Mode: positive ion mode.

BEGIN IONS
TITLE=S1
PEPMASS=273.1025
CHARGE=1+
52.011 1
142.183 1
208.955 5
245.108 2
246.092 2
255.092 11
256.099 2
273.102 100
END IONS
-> The ion is C18H13N2O+. Confidence 0.94. Observed at 3.9 min.
Peak formulas, by exact mass: 273.102 C18H13N2O+ precursor; 256.099 C18H12N2+•; 255.092 C18H11N2+ (H2O lost); 246.092 C17H12NO+ (HCN lost); 245.108 C17H13N2+ (CO lost)

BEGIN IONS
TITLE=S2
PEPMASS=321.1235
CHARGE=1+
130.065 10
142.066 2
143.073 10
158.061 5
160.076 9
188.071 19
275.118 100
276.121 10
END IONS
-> Ion C19H17N2O3+, likely [M+H]+ of C19H16N2O3; structure open. Likely class: Indoles and derivatives. Confidence 0.97. Observed at 4.2 min.
Peak formulas, by exact mass: 275.118 C18H15N2O+ (CH2O2 lost); 188.071 C11H10NO2+; 160.076 C10H10NO+; 158.061 C10H8NO+; 143.073 C10H9N+•; 130.065 C9H8N+

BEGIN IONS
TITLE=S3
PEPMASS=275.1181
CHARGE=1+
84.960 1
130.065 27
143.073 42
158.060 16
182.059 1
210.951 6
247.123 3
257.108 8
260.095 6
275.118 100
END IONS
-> The ion is C18H15N2O+. Confidence 0.98. Observed at 4.2 min.
Peak formulas, by exact mass: 275.118 C18H15N2O+ precursor; 260.095 C17H12N2O+•; 257.108 C18H13N2+ (H2O lost); 247.123 C17H15N2+ (CO lost); 158.060 C10H8NO+; 143.073 C10H9N+•; 130.065 C9H8N+

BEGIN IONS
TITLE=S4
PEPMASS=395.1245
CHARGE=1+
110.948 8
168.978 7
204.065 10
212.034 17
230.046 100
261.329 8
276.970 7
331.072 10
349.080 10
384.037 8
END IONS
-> Ion C21H19N2O6+, likely [M+H]+ of C21H18N2O6; structure open. Likely class: Benzene and substituted derivatives. Confidence 0.95. Observed at 4.3 min.
Peak formulas, by exact mass: 331.072 C19H11N2O4+ (C2H8O2 lost); 230.046 C12H8NO4+; 204.065 C11H10NO3+

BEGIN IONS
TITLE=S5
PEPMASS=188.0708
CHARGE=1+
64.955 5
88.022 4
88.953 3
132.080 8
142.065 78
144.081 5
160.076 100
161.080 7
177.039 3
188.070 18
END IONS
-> The ion is C11H10NO2+. Confidence 1.00. Observed at 4.8 min.
Peak formulas, by exact mass: 188.070 C11H10NO2+ precursor; 160.076 C10H10NO+ (CO lost); 144.081 C10H10N+ (CO2 lost); 142.065 C10H8N+ (CH2O2 lost); 132.080 C9H10N+ (C2O2 lost)

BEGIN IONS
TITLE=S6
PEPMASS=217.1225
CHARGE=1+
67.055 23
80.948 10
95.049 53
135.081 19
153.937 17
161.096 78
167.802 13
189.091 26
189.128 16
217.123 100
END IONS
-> The ion is C14H17O2+. Confidence 1.00. Observed at 5.5 min.
Peak formulas, by exact mass: 217.123 C14H17O2+ precursor; 189.128 C13H17O+ (CO lost); 189.091 C12H13O2+ (C2H4 lost); 161.096 C11H13O+ (C3H4O lost); 135.081 C9H11O+ (C5H6O lost); 95.049 C6H7O+; 67.055 C5H7+

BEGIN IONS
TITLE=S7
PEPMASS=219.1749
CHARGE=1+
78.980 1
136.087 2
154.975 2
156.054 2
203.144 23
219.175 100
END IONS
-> The ion is C15H23O+. Confidence 0.97. Observed at 5.6 min.
Peak formulas, by exact mass: 219.175 C15H23O+ precursor; 203.144 C14H19O+ (CH4 lost)

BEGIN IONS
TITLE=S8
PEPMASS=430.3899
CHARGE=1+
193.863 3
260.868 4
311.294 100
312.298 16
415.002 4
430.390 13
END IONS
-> The ion is C25H52NO4+. Confidence 0.98. Observed at 7.5 min.
Peak formulas, by exact mass: 430.390 C25H52NO4+ precursor; 311.294 C20H39O2+

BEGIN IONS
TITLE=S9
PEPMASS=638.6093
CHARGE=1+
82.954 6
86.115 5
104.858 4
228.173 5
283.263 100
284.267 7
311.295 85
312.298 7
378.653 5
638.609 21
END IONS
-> The ion is C40H80NO4+. Confidence 0.95. Observed at 8.9 min.
Peak formulas, by exact mass: 638.609 C40H80NO4+ precursor; 311.295 C20H39O2+; 283.263 C18H35O2+

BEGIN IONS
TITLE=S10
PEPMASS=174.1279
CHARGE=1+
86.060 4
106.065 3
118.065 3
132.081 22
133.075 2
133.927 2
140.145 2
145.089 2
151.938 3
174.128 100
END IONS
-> Ion C12H16N+, likely [M+H]+ of C12H15N; structure open. Confidence 0.96. Observed at 9.4 min.
Peak formulas, by exact mass: 174.128 C12H16N+ precursor; 145.089 C10H11N+•; 132.081 C9H10N+ (C3H6 lost); 118.065 C8H8N+ (C4H8 lost); 106.065 C7H8N+ (C5H8 lost)
Ranked candidates for C12H15N [M+H]+: 0.43 2,2,4-Trimethyl-1,2-dihydroquinoline, CC1=CC(C)(C)Nc2ccccc21; 0.03 2-prop-2-enyl-1,2,3,4-tetrahydroquinoline, C=CCC1CCc2ccccc2N1; 0.54 not listed

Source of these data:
Mass spectrometer: Q Exactive
Preparation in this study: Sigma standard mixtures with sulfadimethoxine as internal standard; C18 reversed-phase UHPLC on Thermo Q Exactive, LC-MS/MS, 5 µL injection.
Material: Sigma chemical standard mixture
Run type: standard
Method: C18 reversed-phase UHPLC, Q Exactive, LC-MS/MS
Project: ONR - Primary - Standards
